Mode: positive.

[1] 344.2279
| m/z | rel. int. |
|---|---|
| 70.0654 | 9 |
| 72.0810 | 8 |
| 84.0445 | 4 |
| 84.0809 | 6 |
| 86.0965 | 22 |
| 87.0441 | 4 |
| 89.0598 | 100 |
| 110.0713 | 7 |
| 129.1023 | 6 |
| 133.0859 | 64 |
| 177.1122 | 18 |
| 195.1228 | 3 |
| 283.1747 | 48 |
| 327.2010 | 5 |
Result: Ion formula C14H34NO8+; adduct and structure open. Class: Organooxygen compounds. It comes off at 90 s.

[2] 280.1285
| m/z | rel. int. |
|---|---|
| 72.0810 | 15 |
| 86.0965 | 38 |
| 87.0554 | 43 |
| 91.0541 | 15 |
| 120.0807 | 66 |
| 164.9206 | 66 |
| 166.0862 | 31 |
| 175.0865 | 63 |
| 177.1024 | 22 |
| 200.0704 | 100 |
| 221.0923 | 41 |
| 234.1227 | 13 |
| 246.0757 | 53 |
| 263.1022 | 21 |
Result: Peaks explained: 221.0923 C11H13N2O3+, 200.0704 C12H10NO2+, 175.0865 C10H11N2O+, 120.0807 C8H10N+, 87.0554 C3H7N2O+, 86.0965 C5H12N+. C13H17N3O4, seen as [M+H]+. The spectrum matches asparaginyl-phenylalanine, NC(=O)CC(N)C(=O)NC(Cc1ccccc1)C(=O)O (MSI level 2). It comes off at 50 s.

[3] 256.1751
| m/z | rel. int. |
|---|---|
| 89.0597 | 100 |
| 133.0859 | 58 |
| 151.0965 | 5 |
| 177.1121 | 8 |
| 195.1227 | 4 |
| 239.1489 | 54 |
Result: Assigned ions: 239.1489 C10H23O6+, 177.1121 C8H17O4+, 151.0965 C6H15O4+, 89.0597 C4H9O2+. [M+NH4]+ of C10H22O6: pentaethylene glycol, OCCOCCOCCOCCOCCO. It comes off at 59 s.
Structure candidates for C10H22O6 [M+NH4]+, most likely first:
  pentaethylene glycol, OCCOCCOCCOCCOCCO (91%)
  none of these (9%)

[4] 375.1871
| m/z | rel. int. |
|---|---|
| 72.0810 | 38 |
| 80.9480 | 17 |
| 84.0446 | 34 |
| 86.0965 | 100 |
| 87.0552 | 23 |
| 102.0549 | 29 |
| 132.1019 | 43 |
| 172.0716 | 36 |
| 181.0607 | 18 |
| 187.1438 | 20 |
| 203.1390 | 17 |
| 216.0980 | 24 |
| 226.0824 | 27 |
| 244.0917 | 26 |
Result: Fragments: 172.0716 C6H10N3O3+, 132.1019 C6H14NO2+, 86.0965 C5H12N+, 72.0810 C4H10N+. C15H27N4O7+; most likely C15H26N4O7 as [M+H]+. No structure assigned. It comes off at 50 s.

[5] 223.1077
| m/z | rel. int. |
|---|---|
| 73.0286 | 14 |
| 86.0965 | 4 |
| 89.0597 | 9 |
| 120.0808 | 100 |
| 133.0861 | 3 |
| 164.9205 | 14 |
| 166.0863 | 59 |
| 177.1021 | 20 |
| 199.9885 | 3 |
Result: Fragments: 166.0863 C9H12NO2+, 120.0808 C8H10N+. [M+H]+ of Glycyl-L-phenylalanine (C11H14N2O3); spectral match. NCC(=O)NC(Cc1ccccc1)C(=O)O. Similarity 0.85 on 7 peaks. It comes off at 53 s.

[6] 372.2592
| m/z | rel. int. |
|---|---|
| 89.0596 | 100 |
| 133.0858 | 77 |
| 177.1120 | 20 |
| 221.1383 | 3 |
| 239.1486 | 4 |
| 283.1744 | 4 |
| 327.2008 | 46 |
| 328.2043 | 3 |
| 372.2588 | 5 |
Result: Fragment formulas: 327.2008 C14H31O8+, 239.1486 C10H23O6+, 177.1120 C8H17O4+, 89.0596 C4H9O2+. C16H38NO8+; most likely C16H34O8 as [M+NH4]+. No structure assigned. It comes off at 99 s.
Structure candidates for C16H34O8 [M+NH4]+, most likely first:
  CCOCCOCCOCCOCCOCCOCCOCCO (20%)
  none of these (80%)

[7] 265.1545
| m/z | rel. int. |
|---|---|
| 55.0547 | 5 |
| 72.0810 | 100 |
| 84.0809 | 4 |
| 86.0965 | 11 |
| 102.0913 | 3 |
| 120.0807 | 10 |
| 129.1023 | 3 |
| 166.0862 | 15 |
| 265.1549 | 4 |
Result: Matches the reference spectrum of Valylphenylalanine. Formula C14H20N2O3, ion [M+H]+, structure c1(CC(NC(=O)C(N)C(C)C)C(=O)O)ccccc1. Class: Organic acids and derivatives / Carboxylic acids and derivatives. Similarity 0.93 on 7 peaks. It comes off at 97 s.

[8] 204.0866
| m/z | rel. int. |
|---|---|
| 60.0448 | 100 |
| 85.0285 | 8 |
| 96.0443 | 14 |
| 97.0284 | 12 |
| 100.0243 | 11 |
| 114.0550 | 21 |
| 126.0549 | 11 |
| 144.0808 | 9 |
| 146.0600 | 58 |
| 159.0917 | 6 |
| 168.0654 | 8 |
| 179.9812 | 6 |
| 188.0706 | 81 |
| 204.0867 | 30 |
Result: Fragments: 114.0550 C5H8NO2+, 60.0448 C2H6NO+. Ion formula C8H14NO5+; adduct and structure open. It comes off at 52 s.

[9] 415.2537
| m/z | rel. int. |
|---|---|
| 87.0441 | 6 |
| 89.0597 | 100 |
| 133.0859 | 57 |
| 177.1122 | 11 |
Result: Main product ions: 177.1122 C8H17O4+, 89.0597 C4H9O2+, 87.0441 C4H7O2+. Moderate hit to Nonaethylene glycol, OCCOCCOCCOCCOCCOCCOCCOCCOCCO; C18H38O10 as [M+H]+. The formula is firmer than the structure. Compound class: Organic oxygen compounds > Organooxygen compounds. It comes off at 64 s.

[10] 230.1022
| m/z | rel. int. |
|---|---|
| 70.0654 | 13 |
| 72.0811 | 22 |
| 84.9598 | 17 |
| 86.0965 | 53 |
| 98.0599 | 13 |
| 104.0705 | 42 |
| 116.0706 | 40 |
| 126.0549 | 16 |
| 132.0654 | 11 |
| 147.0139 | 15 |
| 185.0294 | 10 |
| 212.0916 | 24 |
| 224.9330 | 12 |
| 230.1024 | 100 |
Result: Ion formula C10H16NO5+; adduct and structure open. It comes off at 74 s.

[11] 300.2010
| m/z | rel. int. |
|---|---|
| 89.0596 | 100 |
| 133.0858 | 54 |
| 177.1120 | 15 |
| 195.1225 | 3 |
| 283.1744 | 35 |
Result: Assigned ions: 283.1744 C12H27O7+, 89.0596 C4H9O2+. [M+NH4]+ of C12H26O7: Hexaethylene glycol, OCCOCCOCCOCCOCCOCCO. It comes off at 86 s.
Structure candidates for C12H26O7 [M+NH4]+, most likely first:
  Hexaethylene glycol, OCCOCCOCCOCCOCCOCCO (95%)
  none of these (5%)

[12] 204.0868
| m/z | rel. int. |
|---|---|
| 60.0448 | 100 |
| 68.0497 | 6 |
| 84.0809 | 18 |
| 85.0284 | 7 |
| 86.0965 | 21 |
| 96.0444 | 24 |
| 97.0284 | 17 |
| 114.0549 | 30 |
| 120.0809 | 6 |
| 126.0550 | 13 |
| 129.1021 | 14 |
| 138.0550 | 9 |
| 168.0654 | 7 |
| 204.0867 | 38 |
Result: Ion formula C8H14NO5+; adduct and structure open. It comes off at 105 s.

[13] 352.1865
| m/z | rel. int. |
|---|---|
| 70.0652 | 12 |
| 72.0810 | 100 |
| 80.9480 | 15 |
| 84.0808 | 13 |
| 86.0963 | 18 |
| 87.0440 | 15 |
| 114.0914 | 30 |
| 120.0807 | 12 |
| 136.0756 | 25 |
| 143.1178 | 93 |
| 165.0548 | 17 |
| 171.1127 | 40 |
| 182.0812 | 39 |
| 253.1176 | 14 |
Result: C17H26N3O5+; most likely C17H25N3O5 as [M+H]+. No structure assigned. It comes off at 75 s.
Structure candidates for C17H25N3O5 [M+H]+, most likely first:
  Ala-Val-Tyr, CC(N)C(=O)NC(C(=O)NC(Cc1ccc(O)cc1)C(=O)O)C(C)C (51%)
  Val-Ala-Tyr, CC(NC(=O)C(N)C(C)C)C(=O)NC(Cc1ccc(O)cc1)C(=O)O (10%)
  Gly-Leu-Tyr, CC(C)CC(NC(=O)CN)C(=O)NC(Cc1ccc(O)cc1)C(=O)O (8%)
  none of these (31%)

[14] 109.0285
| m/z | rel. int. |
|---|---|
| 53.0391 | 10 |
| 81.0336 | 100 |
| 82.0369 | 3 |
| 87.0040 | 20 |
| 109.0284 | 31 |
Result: Ion formula C6H5O2+; adduct and structure open. It comes off at 97 s.
Structure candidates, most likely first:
  1,4-benzoquinone, O=C1C=CC(=O)C=C1 as [M+H]+ (27%)
  5-Hydroxymethyl-2-furancarboxaldehyde, O=Cc1ccc(CO)o1 as [M+H-H2O]+ (10%)
  1,2-Benzoquinone, O=C1C=CC=CC1=O as [M+H]+ (6%)
  none of these (57%)

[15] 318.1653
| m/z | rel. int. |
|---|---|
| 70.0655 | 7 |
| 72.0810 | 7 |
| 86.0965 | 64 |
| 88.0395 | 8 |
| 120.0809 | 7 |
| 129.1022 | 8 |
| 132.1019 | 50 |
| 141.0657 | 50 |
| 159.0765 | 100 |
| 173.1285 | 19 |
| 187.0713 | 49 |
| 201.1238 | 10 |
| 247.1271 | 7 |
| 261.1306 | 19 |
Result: Fragment formulas: 159.0765 C6H11N2O3+, 86.0965 C5H12N+. C13H24N3O6+; most likely C13H23N3O6 as [M+H]+. No structure assigned. It comes off at 55 s.

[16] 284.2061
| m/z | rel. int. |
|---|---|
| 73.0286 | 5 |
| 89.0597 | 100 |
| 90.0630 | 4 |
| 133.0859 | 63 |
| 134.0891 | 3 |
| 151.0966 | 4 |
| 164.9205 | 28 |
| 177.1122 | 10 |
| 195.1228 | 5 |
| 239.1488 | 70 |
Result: C12H30NO6+; most likely C12H26O6 as [M+NH4]+. No structure assigned. Class: Organooxygen compounds. It comes off at 47 s.
Structure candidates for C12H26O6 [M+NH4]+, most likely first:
  3,6,9,12,15-Pentaoxaheptadecan-1-ol, CCOCCOCCOCCOCCOCCO (54%)
  none of these (46%)

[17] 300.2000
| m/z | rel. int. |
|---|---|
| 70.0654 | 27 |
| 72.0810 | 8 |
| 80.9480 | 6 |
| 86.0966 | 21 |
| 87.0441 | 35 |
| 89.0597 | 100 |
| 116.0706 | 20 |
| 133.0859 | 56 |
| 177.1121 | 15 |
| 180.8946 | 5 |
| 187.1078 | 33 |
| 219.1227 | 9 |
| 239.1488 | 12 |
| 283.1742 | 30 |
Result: Ion formula C12H30NO7+; adduct and structure open. It comes off at 51 s.

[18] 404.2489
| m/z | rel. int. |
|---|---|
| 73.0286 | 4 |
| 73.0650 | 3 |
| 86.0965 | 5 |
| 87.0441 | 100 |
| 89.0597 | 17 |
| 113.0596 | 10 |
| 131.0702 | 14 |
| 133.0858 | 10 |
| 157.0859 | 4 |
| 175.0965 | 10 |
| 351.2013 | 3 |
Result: Ion formula C16H38NO10+; adduct and structure open. This ion alone may not settle the call. It comes off at 104 s.

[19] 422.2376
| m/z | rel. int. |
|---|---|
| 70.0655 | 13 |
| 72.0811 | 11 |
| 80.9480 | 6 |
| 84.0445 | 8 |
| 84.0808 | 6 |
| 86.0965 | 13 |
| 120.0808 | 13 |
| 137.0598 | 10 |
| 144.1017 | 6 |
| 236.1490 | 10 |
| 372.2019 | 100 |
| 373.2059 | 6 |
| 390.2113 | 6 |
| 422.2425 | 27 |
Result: The ion is best explained as C19H36NO9+. It comes off at 81 s.

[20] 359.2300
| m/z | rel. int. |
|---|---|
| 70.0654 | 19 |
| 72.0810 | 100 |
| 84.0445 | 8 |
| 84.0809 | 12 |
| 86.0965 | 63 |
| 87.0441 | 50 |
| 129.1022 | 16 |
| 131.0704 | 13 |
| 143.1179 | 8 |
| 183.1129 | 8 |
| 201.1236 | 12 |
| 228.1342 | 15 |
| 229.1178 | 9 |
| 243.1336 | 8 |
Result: C16H31N4O5+; most likely C16H30N4O5 as [M+H]+. No structure assigned. It comes off at 105 s.

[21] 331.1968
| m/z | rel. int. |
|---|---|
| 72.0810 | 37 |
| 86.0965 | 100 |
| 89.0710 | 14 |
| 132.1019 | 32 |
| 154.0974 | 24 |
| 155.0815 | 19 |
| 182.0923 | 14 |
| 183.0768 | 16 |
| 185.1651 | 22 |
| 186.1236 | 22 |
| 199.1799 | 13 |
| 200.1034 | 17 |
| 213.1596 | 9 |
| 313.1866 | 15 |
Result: Main product ions: 154.0974 C7H12N3O+, 132.1019 C6H14NO2+, 86.0965 C5H12N+, 72.0810 C4H10N+. C14H27N4O5+; most likely C14H26N4O5 as [M+H]+. No structure assigned. It comes off at 50 s.

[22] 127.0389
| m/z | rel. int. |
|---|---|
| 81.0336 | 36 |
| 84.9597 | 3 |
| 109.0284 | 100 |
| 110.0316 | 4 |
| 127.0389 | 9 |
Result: Fragment formulas: 109.0284 C6H5O2+, 81.0336 C5H5O+. Ion formula C6H7O3+; adduct and structure open. Possibly formed in the source. It comes off at 99 s.

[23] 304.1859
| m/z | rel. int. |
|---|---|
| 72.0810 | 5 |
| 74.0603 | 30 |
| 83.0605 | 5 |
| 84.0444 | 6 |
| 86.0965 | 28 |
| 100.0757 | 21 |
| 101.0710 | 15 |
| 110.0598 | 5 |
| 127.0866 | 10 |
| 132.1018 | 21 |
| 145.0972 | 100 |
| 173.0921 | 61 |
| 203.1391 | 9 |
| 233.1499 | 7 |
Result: C13H26N3O5+; most likely C13H25N3O5 as [M+H]+. No structure assigned. It comes off at 61 s.
Structure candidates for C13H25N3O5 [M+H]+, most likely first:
  Ala-Thr-Leu, CC(C)CC(NC(=O)C(NC(=O)C(C)N)C(C)O)C(=O)O (11%)
  Thr-Ala-Leu, CC(C)CC(NC(=O)C(C)NC(=O)C(N)C(C)O)C(=O)O (6%)
  Ala-Thr-Ile, CCC(C)C(NC(=O)C(NC(=O)C(C)N)C(C)O)C(=O)O (4%)
  none of these (79%)

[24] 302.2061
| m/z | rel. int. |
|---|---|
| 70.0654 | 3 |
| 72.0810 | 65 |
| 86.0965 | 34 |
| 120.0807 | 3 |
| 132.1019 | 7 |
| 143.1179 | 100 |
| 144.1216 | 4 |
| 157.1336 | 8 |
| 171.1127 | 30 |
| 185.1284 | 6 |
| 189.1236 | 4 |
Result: C14H28N3O4+; most likely C14H27N3O4 as [M+H]+. No structure assigned. It comes off at 100 s.
Structure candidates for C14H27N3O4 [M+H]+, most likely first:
  Ala-Val-Ile, CCC(C)C(NC(=O)C(NC(=O)C(C)N)C(C)C)C(=O)O (18%)
  Ala-Val-Leu, CC(C)CC(NC(=O)C(NC(=O)C(C)N)C(C)C)C(=O)O (12%)
  none of these (70%)

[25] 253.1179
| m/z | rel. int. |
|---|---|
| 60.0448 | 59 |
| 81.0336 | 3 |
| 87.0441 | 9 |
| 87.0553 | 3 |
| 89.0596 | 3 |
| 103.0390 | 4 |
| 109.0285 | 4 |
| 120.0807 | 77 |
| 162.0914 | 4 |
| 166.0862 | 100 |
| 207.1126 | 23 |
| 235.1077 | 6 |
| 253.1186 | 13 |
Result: Formula C12H16N2O4, ion [M+H]+. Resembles Ser-phe (NC(CO)C(=O)NC(Cc1ccccc1)C(=O)O) but not peak for peak; possibly an isomer. Class: Carboxylic acids and derivatives. It comes off at 48 s.

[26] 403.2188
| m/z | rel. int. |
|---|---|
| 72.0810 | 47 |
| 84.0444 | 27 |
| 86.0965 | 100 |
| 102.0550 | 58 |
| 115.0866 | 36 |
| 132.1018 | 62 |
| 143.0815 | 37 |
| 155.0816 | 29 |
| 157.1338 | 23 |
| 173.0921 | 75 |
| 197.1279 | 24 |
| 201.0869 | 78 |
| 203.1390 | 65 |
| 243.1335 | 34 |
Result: Assigned ions: 203.1390 C9H19N2O3+, 201.0869 C8H13N2O4+, 173.0921 C7H13N2O3+, 132.1018 C6H14NO2+, 102.0550 C4H8NO2+, 86.0965 C5H12N+. C17H31N4O7+; most likely C17H30N4O7 as [M+H]+. No structure assigned. It comes off at 81 s.

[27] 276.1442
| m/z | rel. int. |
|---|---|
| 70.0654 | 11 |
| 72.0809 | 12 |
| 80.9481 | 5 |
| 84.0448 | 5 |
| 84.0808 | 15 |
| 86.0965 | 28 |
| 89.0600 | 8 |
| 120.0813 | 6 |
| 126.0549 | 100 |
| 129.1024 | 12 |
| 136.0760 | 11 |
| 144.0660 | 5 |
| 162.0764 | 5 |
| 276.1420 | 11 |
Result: Peaks explained: 126.0549 C6H8NO2+, 86.0965 C5H12N+, 84.0808 C5H10N+. Ion formula C12H22NO6+; adduct and structure open. It comes off at 85 s.

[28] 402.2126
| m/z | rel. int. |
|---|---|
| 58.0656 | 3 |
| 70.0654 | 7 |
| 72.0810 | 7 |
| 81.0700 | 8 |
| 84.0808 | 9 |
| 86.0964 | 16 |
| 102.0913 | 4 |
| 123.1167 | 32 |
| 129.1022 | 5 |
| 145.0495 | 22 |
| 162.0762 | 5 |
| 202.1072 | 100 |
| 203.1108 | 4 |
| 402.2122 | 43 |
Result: C19H32NO8+; most likely C19H31NO8 as [M+H]+. No structure assigned. Class: Carboxylic acids and derivatives. It comes off at 94 s.
Structure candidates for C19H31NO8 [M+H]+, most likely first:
  CC1(C)CC(OC(=O)CCC(=O)O)CC(C)(C)N1CCOC(=O)CCC(=O)O (in silico) (22%)
  none of these (78%)

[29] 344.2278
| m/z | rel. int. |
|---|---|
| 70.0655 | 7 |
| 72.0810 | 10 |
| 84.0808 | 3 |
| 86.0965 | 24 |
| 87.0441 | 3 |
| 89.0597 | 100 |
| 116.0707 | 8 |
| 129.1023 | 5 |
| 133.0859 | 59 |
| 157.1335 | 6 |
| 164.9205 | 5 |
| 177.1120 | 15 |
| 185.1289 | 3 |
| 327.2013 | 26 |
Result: Assigned ions: 327.2013 C14H31O8+, 177.1120 C8H17O4+, 89.0597 C4H9O2+. Ion formula C14H34NO8+; adduct and structure open. Class: Organooxygen compounds. It comes off at 46 s.

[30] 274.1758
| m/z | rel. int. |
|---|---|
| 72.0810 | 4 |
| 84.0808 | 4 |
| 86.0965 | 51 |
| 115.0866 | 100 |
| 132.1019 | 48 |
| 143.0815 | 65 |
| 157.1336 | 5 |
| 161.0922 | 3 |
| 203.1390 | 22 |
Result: C12H24N3O4+; most likely C12H23N3O4 as [M+H]+. No structure assigned. It comes off at 57 s.
Structure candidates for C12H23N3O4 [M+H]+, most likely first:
  Ala-Ala-Leu, CC(C)CC(NC(=O)C(C)NC(=O)C(C)N)C(=O)O (19%)
  Ala-Ala-Ile, CCC(C)C(NC(=O)C(C)NC(=O)C(C)N)C(=O)O (14%)
  none of these (67%)

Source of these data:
Source given for the study: environmental samples
MS platform: Q Exactive
Preparation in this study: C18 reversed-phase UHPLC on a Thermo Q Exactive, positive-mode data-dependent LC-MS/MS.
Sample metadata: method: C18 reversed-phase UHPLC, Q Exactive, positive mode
Dataset: EMP 500 Metabolomics
Tags: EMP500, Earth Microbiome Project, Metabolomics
